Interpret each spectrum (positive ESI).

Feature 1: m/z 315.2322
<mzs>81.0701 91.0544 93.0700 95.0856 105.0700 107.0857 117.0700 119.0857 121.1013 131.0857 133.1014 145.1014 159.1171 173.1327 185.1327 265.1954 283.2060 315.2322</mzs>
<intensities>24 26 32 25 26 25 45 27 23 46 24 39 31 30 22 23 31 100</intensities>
<annotation>"C6H9+" "C7H7+" "C7H9+" "C7H11+" "C8H9+" "C8H11+" "C9H9+" "C9H11+" "C9H13+" "C10H11+" "C10H13+" "C11H13+" "C12H15+" "C13H17+" "C14H17+" "C20H25+ loss of CH6O2" "C20H27O+ loss of CH4O" "C21H31O2+ precursor"</annotation>
Result: Composition C21H31O2+; not identified further. (p = 1.00). Retention time: 618 s.

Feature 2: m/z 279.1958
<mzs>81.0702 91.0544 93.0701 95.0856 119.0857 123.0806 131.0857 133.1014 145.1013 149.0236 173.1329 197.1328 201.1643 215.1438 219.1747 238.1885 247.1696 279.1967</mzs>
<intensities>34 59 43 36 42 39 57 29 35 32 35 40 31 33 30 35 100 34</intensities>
<annotation>"C6H9+" "C7H7+" "C7H9+" "C7H11+" "C9H11+" "C8H11O+" "C10H11+" "C10H13+" "C11H13+" "" "C13H17+" "C15H17+ loss of C2H10O3" "C15H21+ loss of C2H6O3" "C15H19O+ loss of C2H8O2" "C15H23O+ loss of C2H4O2" "" "C16H23O2+ loss of CH4O" "C17H27O3+ precursor"</annotation>
Result: Composition C17H27O3+; not identified further. (p = 0.99). Retention time: 622 s.

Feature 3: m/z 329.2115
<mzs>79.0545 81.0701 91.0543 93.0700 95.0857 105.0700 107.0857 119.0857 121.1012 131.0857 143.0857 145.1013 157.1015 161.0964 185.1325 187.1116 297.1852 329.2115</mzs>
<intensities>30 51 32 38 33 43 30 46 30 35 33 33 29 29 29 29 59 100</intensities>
<annotation>"C6H7+" "C6H9+" "C7H7+" "C7H9+" "C7H11+" "C8H9+" "C8H11+" "C9H11+" "C9H13+" "C10H11+" "C11H11+" "C11H13+" "C12H13+" "C11H13O+" "C14H17+" "C13H15O+" "C20H25O2+ loss of CH4O" "C21H29O3+ precursor"</annotation>
Result: Composition C21H29O3+; not identified further. (p = 1.00). Retention time: 623 s.

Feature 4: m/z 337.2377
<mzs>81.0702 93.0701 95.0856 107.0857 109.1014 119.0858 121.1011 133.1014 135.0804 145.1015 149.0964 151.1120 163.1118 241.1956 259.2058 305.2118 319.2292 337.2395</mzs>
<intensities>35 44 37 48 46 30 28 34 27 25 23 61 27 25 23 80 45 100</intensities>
<annotation>"C6H9+" "C7H9+" "C7H11+" "C8H11+" "C8H13+" "C9H11+" "C9H13+" "C10H13+" "C9H11O+" "C11H13+" "C10H13O+" "C10H15O+" "C11H15O+" "" "" "" "" "C20H33O4+ precursor"</annotation>
Result: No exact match. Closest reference: FA 18:2;O3 ([M+H-2H2O]+ 293.2111), shifted by +44.0262 (+C2H4O). That gives C20H33O4+. The link is tentative. Retention time: 623 s.

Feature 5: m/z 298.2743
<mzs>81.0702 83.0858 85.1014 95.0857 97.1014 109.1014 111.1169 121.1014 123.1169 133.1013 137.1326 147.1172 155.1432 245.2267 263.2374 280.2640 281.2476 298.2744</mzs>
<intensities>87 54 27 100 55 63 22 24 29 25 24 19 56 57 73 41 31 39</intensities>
<annotation>"C6H9+" "C6H11+" "C6H13+" "C7H11+" "C7H13+" "C8H13+" "C8H15+" "C9H13+" "C9H15+" "C10H13+" "C10H17+" "C11H15+" "C10H19O+" "C18H29+ loss of 2 H2O + NH3" "C18H31O+ loss of H2O + NH3" "C18H34NO+ loss of H2O" "C18H33O2+ loss of NH3" "C18H36NO2+ precursor"</annotation>
Result: Composition C18H36NO2+; not identified further. Likely class: Fatty Acyls. (p = 1.00). Retention time: 624 s.

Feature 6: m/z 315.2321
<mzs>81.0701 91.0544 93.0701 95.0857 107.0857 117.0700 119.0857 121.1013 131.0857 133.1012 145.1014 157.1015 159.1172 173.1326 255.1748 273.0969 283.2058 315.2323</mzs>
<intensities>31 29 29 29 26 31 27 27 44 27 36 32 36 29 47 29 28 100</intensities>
<annotation>"C6H9+" "C7H7+" "C7H9+" "C7H11+" "C8H11+" "C9H9+" "C9H11+" "C9H13+" "C10H11+" "C10H13+" "C11H13+" "C12H13+" "C12H15+" "C13H17+" "C18H23O+ loss of C3H8O" "" "C20H27O+ loss of CH4O" "C21H31O2+ precursor"</annotation>
Result: Composition C21H31O2+; not identified further. (p = 1.00). Retention time: 624 s.

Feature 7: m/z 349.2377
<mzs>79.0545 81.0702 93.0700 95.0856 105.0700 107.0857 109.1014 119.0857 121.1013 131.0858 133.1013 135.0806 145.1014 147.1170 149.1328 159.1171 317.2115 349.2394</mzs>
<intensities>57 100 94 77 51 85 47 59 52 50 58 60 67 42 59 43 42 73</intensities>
<annotation>"C6H7+" "C6H9+" "C7H9+" "C7H11+" "C8H9+" "C8H11+" "C8H13+" "C9H11+" "C9H13+" "C10H11+" "C10H13+" "C9H11O+" "C11H13+" "C11H15+" "C11H17+" "C12H15+" "C20H29O3+ loss of CH4O" "C21H33O4+ precursor"</annotation>
Result: Ion C21H33O4+, likely [M+H]+ of C21H32O4; structure open. (p = 0.80). Retention time: 626 s.

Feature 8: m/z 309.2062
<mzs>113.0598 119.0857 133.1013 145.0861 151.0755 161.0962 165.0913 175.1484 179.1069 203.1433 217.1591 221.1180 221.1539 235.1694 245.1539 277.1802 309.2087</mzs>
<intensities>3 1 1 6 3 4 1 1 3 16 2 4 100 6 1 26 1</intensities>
<annotation>"" "" "" "C7H13O3+" "" "" "" "" "" "C14H19O+" "" "" "C14H21O2+ loss of C4H8O2" "C15H23O2+ loss of C3H6O2" "" "C17H25O3+ loss of CH4O" "C18H29O4+ precursor"</annotation>
Result: Composition C18H29O4+; not identified further. (p = 0.98). Retention time: 626 s.

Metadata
Source given for the study: Ocean Environmental Samples
Mass spectrometer: Q Exactive
Method: Q Exactive
Study: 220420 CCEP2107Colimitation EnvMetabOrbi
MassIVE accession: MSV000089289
